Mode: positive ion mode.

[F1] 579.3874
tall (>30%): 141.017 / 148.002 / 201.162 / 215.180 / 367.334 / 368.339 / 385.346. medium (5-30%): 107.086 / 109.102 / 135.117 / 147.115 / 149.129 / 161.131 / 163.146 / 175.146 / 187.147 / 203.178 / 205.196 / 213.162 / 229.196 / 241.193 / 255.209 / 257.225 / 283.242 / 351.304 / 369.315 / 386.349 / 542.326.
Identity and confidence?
The ion is C33H55O8+. Class: Steroids and steroid derivatives. Confidence 0.91. RT = 5.7 min.
Fragment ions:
  107.086 = C8H11+
  109.102 = C8H13+
  135.117 = C10H15+
  141.017 = C6H5O4+
  147.115 = C11H15+
  161.131 = C12H17+
  163.146 = C12H19+
  175.146 = C13H19+
  187.147 = C14H19+
  201.162 = C15H21+
  203.178 = C15H23+
  213.162 = C16H21+
  229.196 = C17H25+
  241.193 = C18H25+
  255.209 = C19H27+
  257.225 = C19H29+
  283.242 = C21H31+
  351.304 = C26H39+
  367.334 = C27H43+
  369.315 = C26H41O+
  385.346 = C27H45O+

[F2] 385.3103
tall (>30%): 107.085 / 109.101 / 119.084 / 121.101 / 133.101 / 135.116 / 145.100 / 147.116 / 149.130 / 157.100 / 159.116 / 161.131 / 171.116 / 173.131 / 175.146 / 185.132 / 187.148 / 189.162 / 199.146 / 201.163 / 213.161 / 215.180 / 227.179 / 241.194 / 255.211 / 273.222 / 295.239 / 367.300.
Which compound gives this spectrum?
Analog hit: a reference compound | CC(CCCO)C1CCC2C3CCC4=CC(=O)CCC4(C)C3CCC12C | [M+H-H2O]+ | delta +44.0262 | +C2H4O. Ion formula C26H41O2+. The scaffold is a hypothesis. RT = 5.8 min.
Fragment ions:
  107.085 = C8H11+
  109.101 = C8H13+
  119.084 = C9H11+
  121.101 = C9H13+
  133.101 = C10H13+
  135.116 = C10H15+
  145.100 = C11H13+
  147.116 = C11H15+
  157.100 = C12H13+
  159.116 = C12H15+
  161.131 = C12H17+
  171.116 = C13H15+
  173.131 = C13H17+
  175.146 = C13H19+
  185.132 = C14H17+
  187.148 = C14H19+
  189.162 = C14H21+
  199.146 = C15H19+
  201.163 = C15H21+
  215.180 = C16H23+
  227.179 = C17H23+
  241.194 = C18H25+
  255.211 = C19H27+
  273.222 = C19H29O+
  367.300 = C26H39O+ (loss of H2O)

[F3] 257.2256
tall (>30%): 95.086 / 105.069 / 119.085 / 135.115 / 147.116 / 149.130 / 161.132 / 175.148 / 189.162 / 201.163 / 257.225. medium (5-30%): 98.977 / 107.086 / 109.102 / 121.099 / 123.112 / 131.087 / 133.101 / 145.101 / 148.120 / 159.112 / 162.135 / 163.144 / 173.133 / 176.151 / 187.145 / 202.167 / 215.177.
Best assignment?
The ion is C19H29+. Confidence 1.00. RT = 5.8 min.
Fragment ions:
  95.086 = C7H11+
  105.069 = C8H9+
  107.086 = C8H11+
  109.102 = C8H13+
  119.085 = C9H11+
  133.101 = C10H13+
  145.101 = C11H13+
  147.116 = C11H15+
  161.132 = C12H17+ (loss of C7H12)
  173.133 = C13H17+ (loss of C6H12)
  175.148 = C13H19+ (loss of C6H10)
  189.162 = C14H21+ (loss of C5H8)
  201.163 = C15H21+ (loss of C4H8)
  215.177 = C16H23+ (loss of C3H6)
  257.225 = precursor
Possible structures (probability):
  Androstane-3,17-diol, CC12CCC3C(CCC4CC(O)CCC43C)C1CCC2O as [M+H-2H2O]+ 0.16
  CC12CCCC1C1CC=C3CC(O)CCC3(C)C1CC2 as [M+H-H2O]+ 0.09
  CC12CCCC=C1CCC1C2CCC2(C)C(O)CCC12 as [M+H-H2O]+ 0.09
  something else 0.66

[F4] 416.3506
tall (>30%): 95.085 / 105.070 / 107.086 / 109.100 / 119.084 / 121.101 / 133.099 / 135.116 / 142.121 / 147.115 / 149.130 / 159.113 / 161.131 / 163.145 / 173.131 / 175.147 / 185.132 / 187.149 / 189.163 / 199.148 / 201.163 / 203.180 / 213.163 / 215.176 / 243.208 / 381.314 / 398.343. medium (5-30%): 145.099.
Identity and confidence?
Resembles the [M+H]+ spectrum of 22,26-Imino-5alpha-cholestan-3beta-ol (CC1CCC(C(C)C2CCC3C4CCC5CC(O)CCC5(C)C4CCC23C)NC1, m/z 402.3730); the precursor differs by +O -H2. Ion C27H46NO2+, neutral C27H45NO2. The link is tentative. RT = 5.9 min.
Fragment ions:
  119.084 = C9H11+
  121.101 = C9H13+
  133.099 = C10H13+
  135.116 = C10H15+
  142.121 = C8H16NO+
  145.099 = C11H13+
  161.131 = C12H17+
  173.131 = C13H17+
  175.147 = C13H19+
  185.132 = C14H17+
  187.149 = C14H19+
  189.163 = C14H21+
  199.148 = C15H19+
  201.163 = C15H21+
  203.180 = C15H23+
  213.163 = C16H21+
  381.314 = C27H41O+ (loss of H2O + NH3)
  398.343 = C27H44NO+ (loss of H2O)

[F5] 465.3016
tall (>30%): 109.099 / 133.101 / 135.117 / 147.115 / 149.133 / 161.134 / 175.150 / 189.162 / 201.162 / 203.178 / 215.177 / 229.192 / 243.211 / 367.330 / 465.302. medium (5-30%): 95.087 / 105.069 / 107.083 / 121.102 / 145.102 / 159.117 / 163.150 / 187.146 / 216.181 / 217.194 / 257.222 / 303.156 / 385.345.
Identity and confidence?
The ion is C27H45O4S+. Class: Steroids and steroid derivatives. Confidence 0.98. RT = 6.0 min.
Fragment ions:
  105.069 = C8H9+
  121.102 = C9H13+
  133.101 = C10H13+
  135.117 = C10H15+
  147.115 = C11H15+
  159.117 = C12H15+
  161.134 = C9H21S+
  175.150 = C10H23S+
  187.146 = C14H19+
  189.162 = C14H21+
  201.162 = C15H21+
  203.178 = C15H23+
  215.177 = C16H23+
  217.194 = C16H25+
  243.211 = C18H27+
  303.156 = C18H23O4+
  385.345 = C27H45O+ (loss of SO3)
  465.302 = precursor

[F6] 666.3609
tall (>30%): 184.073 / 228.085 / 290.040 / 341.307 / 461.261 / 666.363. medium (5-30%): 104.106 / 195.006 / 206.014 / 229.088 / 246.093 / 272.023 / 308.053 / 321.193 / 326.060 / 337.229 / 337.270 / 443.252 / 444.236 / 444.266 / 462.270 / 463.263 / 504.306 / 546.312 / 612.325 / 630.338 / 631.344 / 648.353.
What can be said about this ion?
Likely formula C29H58NO12P ([M+Na]+, ion C29H58NNaO12P+). Class: Glycerophospholipids. Confidence 0.94. RT = 6.2 min.
Fragment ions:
  104.106 = C5H14NO+
  246.093 = C8H17NNaO6+
  443.252 = C21H41NaO6P+
  444.236 = C18H39NO9P+
  666.363 = precursor
Possible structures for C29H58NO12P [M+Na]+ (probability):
  CCCCCCCCCCCCCCCCCC(=O)OCC(O)COP(=O)(O)OCCNCC1(O)OCC(O)C(O)C1O 0.11
  CCCCCCCCCCCCCCCCCC(=O)OCC(O)COP(=O)(O)OCCNC1OC(CO)C(O)C(O)C1O (in silico) 0.05
  CCCCCCCCCCCCCCCCCC(=O)OC(CO)COP(=O)(O)OCCNCC1(O)OCC(O)C(O)C1O 0.04
  something else 0.80

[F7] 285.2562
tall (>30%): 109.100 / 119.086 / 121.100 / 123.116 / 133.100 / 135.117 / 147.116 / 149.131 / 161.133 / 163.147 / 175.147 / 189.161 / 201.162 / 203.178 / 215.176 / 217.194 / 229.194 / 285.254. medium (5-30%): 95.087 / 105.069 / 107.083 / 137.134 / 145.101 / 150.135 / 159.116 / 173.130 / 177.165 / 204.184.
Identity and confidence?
The ion is C21H33+. Confidence 1.00. RT = 6.5 min.
Fragment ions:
  105.069 = C8H9+
  109.100 = C8H13+
  119.086 = C9H11+
  121.100 = C9H13+
  123.116 = C9H15+
  133.100 = C10H13+
  135.117 = C10H15+
  145.101 = C11H13+
  147.116 = C11H15+
  149.131 = C11H17+
  159.116 = C12H15+
  161.133 = C12H17+
  163.147 = C12H19+
  175.147 = C13H19+
  201.162 = C15H21+ (loss of C6H12)
  203.178 = C15H23+ (loss of C6H10)
  217.194 = C16H25+ (loss of C5H8)
  229.194 = C17H25+ (loss of C4H8)
  285.254 = precursor

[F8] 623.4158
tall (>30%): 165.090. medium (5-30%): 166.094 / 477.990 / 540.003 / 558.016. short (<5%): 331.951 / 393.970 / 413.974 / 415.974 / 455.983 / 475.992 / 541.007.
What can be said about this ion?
Likely formula C35H58O9 ([M+H]+, ion C35H59O9+). Class: Prenol lipids. Confidence 0.92. RT = 6.8 min.
Fragment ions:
  165.090 = C10H13O2+

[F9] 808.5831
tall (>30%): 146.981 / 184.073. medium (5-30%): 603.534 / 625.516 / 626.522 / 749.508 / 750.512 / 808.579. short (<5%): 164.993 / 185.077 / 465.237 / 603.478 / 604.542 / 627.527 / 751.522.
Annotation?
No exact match. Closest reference: PC 36:1 ([M+Na]+ 810.5983), shifted by -2.0157 (-H2). So [M+Na]+ of C44H84NO8P. Treat the relationship as a lead only. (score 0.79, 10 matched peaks). RT = 8.1 min.
Fragment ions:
  146.981 = C2H5NaO4P+
  749.508 = C41H75NaO8P+ (loss of C3H9N)
  751.522 = C41H77NaO8P+ (loss of C3H7N)
  808.579 = precursor

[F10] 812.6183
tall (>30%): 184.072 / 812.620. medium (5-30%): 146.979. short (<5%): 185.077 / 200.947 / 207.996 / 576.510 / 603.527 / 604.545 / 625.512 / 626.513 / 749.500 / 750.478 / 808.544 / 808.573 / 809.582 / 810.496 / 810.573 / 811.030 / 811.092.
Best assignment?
The ion is C46H87NO8P+. Class: Glycerophospholipids. Confidence 0.99. RT = 9.1 min.
Fragment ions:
  184.072 = C5H15NO4P+
  625.512 = C34H74O7P+
  626.513 = C33H73NO7P+
  812.620 = precursor

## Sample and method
Source given for the study: animalia
MS platform: maXis
Preparation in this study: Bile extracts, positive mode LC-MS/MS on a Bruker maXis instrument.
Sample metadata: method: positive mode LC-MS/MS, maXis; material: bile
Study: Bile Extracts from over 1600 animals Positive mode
